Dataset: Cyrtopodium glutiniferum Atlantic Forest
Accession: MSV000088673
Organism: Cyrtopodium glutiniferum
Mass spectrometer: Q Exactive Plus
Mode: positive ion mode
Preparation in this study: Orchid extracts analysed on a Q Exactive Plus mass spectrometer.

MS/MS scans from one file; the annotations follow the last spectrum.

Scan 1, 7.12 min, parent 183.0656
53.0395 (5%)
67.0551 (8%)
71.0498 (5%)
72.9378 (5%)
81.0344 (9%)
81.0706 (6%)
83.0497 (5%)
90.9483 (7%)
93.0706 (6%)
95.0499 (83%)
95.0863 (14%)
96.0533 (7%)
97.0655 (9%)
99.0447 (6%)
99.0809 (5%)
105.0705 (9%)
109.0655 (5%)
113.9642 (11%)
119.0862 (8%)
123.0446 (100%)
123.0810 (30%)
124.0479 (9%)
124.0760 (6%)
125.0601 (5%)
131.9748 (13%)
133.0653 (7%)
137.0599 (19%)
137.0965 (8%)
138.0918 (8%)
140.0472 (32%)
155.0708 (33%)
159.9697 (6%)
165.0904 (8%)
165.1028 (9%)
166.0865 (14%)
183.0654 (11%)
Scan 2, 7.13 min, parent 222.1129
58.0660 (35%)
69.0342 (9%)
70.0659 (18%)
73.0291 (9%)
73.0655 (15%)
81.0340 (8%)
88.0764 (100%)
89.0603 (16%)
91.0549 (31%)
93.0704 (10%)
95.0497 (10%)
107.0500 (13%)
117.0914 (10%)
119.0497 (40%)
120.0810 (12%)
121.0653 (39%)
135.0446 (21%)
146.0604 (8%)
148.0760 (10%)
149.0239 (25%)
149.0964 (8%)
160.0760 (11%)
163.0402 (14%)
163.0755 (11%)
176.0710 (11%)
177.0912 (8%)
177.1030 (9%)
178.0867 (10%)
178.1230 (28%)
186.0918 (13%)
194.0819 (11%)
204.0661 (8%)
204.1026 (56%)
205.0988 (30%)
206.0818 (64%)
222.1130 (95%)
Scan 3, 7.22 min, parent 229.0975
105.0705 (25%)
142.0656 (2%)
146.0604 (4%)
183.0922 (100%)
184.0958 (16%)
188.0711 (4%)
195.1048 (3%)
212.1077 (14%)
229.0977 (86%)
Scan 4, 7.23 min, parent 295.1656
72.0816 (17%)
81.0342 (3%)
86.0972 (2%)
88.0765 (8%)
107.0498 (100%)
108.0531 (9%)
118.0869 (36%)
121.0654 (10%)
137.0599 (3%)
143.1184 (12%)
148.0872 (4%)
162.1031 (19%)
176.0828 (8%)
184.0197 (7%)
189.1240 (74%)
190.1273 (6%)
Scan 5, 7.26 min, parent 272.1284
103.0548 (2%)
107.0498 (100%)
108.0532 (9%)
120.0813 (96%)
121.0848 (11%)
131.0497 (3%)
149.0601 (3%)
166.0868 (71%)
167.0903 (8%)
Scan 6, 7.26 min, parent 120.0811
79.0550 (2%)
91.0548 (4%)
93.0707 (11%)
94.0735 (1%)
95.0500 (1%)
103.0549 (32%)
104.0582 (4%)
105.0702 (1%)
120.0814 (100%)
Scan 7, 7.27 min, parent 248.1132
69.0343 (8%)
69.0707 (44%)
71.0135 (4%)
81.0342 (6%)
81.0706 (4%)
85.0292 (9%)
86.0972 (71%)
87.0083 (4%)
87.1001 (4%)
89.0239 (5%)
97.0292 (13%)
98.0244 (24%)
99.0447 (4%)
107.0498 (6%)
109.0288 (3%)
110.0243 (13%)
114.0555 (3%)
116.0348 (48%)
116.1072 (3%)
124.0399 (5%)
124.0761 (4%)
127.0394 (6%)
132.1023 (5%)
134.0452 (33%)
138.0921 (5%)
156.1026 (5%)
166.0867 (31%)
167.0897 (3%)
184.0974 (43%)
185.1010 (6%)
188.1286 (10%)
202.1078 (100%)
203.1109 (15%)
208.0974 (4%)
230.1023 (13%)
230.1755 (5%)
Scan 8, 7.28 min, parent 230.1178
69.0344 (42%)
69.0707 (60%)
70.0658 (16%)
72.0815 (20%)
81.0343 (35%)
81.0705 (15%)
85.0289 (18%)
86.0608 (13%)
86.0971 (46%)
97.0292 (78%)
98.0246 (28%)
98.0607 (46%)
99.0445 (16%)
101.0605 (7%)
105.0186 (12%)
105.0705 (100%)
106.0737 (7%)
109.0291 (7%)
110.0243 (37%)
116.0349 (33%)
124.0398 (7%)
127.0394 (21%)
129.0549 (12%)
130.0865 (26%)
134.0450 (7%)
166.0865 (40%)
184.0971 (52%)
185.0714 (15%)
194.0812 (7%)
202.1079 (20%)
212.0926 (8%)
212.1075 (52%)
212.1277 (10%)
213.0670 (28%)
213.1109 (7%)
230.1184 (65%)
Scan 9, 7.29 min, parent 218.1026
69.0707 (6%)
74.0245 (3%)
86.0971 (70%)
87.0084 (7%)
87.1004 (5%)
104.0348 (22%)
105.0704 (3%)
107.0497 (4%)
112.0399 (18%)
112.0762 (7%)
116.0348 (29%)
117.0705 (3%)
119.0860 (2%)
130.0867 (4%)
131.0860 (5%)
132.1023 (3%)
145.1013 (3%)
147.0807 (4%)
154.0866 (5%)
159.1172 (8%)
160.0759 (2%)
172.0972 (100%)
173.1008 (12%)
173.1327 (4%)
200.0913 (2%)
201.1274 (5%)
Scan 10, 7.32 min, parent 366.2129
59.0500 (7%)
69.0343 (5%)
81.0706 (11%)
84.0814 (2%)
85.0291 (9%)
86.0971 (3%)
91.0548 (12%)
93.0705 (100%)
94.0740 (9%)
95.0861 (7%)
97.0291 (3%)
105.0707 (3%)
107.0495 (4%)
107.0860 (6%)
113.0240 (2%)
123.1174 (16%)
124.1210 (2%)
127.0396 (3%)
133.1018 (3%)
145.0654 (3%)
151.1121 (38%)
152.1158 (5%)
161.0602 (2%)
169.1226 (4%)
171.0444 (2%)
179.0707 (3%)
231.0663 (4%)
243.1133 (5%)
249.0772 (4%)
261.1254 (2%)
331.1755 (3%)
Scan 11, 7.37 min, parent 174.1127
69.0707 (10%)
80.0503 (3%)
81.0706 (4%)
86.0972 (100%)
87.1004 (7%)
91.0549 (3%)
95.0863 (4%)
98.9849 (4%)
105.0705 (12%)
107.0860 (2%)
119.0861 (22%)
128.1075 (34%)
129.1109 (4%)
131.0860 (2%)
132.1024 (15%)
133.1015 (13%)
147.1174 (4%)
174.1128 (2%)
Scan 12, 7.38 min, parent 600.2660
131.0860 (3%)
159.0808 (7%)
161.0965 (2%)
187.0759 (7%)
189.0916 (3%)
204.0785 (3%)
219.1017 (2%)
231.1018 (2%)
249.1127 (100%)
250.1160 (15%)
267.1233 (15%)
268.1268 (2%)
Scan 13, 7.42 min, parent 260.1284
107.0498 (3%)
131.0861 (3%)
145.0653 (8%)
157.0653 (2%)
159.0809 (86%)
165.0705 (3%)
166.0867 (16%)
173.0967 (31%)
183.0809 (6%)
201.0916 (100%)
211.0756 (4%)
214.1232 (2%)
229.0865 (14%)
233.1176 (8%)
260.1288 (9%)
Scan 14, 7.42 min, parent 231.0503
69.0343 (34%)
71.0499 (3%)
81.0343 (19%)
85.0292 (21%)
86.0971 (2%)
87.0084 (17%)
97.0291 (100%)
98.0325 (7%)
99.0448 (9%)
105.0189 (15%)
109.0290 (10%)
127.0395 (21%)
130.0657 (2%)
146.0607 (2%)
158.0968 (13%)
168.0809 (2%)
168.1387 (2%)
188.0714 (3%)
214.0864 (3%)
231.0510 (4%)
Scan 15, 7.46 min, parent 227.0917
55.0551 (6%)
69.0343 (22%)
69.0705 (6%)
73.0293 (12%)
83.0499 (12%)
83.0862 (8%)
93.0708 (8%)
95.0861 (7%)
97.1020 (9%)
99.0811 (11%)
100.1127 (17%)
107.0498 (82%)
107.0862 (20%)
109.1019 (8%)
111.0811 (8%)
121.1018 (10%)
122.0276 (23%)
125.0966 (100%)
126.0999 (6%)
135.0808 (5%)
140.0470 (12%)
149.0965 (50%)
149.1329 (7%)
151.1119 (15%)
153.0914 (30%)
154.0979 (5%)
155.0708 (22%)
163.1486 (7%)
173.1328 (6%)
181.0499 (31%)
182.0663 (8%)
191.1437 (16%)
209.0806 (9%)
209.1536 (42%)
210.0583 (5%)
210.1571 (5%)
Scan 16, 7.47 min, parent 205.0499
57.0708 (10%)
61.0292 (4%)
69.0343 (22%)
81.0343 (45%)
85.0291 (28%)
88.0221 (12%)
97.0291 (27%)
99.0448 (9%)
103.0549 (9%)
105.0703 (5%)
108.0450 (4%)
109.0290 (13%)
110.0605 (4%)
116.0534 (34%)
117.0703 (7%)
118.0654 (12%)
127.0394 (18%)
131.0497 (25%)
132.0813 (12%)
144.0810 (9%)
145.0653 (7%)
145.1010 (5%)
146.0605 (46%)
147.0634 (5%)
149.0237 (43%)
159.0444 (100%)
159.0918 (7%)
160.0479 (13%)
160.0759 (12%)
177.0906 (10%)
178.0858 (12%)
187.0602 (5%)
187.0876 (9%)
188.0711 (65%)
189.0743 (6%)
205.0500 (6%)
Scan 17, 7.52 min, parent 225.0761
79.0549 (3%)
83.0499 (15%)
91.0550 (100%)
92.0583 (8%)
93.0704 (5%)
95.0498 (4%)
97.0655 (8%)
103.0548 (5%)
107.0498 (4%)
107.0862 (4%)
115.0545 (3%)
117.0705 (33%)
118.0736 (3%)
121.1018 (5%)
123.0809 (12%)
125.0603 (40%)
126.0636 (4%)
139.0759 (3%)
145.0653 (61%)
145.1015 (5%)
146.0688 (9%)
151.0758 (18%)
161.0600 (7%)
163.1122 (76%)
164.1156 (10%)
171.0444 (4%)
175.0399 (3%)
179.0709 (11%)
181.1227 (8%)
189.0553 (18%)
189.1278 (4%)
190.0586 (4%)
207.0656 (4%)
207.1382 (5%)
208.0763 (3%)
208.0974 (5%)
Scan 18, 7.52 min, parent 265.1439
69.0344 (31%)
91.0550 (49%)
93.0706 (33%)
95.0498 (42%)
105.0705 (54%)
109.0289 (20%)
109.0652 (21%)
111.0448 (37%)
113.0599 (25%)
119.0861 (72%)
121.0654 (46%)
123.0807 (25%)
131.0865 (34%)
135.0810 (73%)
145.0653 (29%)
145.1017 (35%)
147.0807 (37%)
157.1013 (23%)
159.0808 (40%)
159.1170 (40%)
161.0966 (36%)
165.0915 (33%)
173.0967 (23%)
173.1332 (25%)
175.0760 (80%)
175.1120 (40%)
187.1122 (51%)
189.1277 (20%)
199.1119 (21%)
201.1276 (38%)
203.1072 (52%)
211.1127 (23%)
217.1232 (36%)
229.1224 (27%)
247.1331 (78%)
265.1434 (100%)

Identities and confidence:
1 (183.0656): Ion C9H11O4+, likely [M+H]+ of C9H10O4; structure open.
Ranked candidates for C9H10O4 [M+H]+: 14% Syringaldehyde, COc1cc(C=O)cc(OC)c1O; 3% 5-hydroxy-2,4-dimethoxybenzaldehyde, COc1cc(OC)c(C=O)cc1O; 3% 4-hydroxy-2,5-dimethoxybenzaldehyde, COc1cc(C=O)c(OC)cc1O; 80% none of these
2 (222.1129): Composition C12H16NO3+; not identified further.
3 (229.0975): Composition C13H13N2O2+; not identified further.
4 (295.1656): Ion C15H23N2O4+, likely [M+H]+ of C15H22N2O4; structure open.
5 (272.1284): [M+H]+ of C16H17NO3; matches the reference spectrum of O=C(O)C(Cc1ccccc1)NCc1ccccc1O.
6 (120.0811): Composition C8H10N+; not identified further.
7 (248.1132): Ion C10H18NO6+, likely [M+H]+ of C10H17NO6; structure open.
Ranked candidates for C10H17NO6 [M+H]+: 16% CCC(C)C(NC(=O)C(O)CC(=O)O)C(=O)O (in silico); 5% CCC(C)C(NC(=O)CC(O)C(=O)O)C(=O)O; 79% none of these
8 (230.1178): Main product ions: 212.1075 C14H14NO+, 105.0705 C8H9+, 98.0607 C5H8NO+, 97.0292 C5H5O2+, 69.0707 C5H9+, 69.0344 C4H5O+. Composition C14H16NO2+; not identified further.
9 (218.1026): Ion C9H16NO5+, likely [M+H]+ of C9H15NO5; structure open.
Ranked candidates for C9H15NO5 [M+H]+: 20% 2-[(2-carboxyacetyl)amino]-4-methylpentanoic acid, CC(C)CC(NC(=O)CC(=O)O)C(=O)O (in silico); 80% none of these
10 (366.2129): Ion C16H32NO8+, likely [M+NH4]+ of C16H28O8; structure open.
11 (174.1127): Tentative: N-acetyl-l-leucine (C8H15NO3, [M+H]+), CC(=O)NC(CC(C)C)C(=O)O, or a close isomer. Could also be N-Acetyl-D-allo-isoleucine (CCC(C)C(NC(C)=O)C(=O)O).
12 (600.2660): [M+NH4]+, C28H38O13, c1(C2c3c(cc(OC)c(O)c3OC)CC(CO)C2COC2OC(CO)C(O)C(O)C2O)cc(OC)c(O)c(OC)c1, Lyoniresinol 9'-glucoside [level 2] Alternative with the same formula: COc1cc(C2c3cc(OC)c(OC4OC(CO)C(O)C(O)C4O)c(OC)c3CC(CO)C2CO)cc(OC)c1O.
13 (260.1284): Composition C15H18NO3+; not identified further.
14 (231.0503): Main product ions: 97.0291 C5H5O2+, 69.0343 C4H5O+. Composition C9H11O7+; not identified further.
Ranked candidates: 12% O=C(O)CC(=O)OCC1OC(O)C(O)C(O)C1O as [M+H-2H2O]+; 7% O=C(O)CC(=O)OC1C(O)C(O)OC(CO)C1O as [M+H-2H2O]+; 5% O=C1CC(=O)OC2C(O)C(O)OC(CO1)C2O as [M+H-H2O]+; 76% none of these
15 (227.0917): Main product ions: 181.0499 C9H9O4+, 153.0914 C9H13O2+, 149.0965 C10H13O+, 125.0966 C8H13O+, 107.0498 C7H7O+, 69.0343 C4H5O+. Ion C11H15O5+, likely [M+H]+ of C11H14O5; structure open.
16 (205.0499): Fragments: 159.0444 C10H7O2+, 149.0237 C8H5O3+, 81.0343 C5H5O+. Composition C11H9O4+; not identified further.
17 (225.0761): Ion C11H13O5+, likely [M+H]+ of C11H12O5; structure open.
18 (265.1439): Composition C15H21O4+; not identified further.
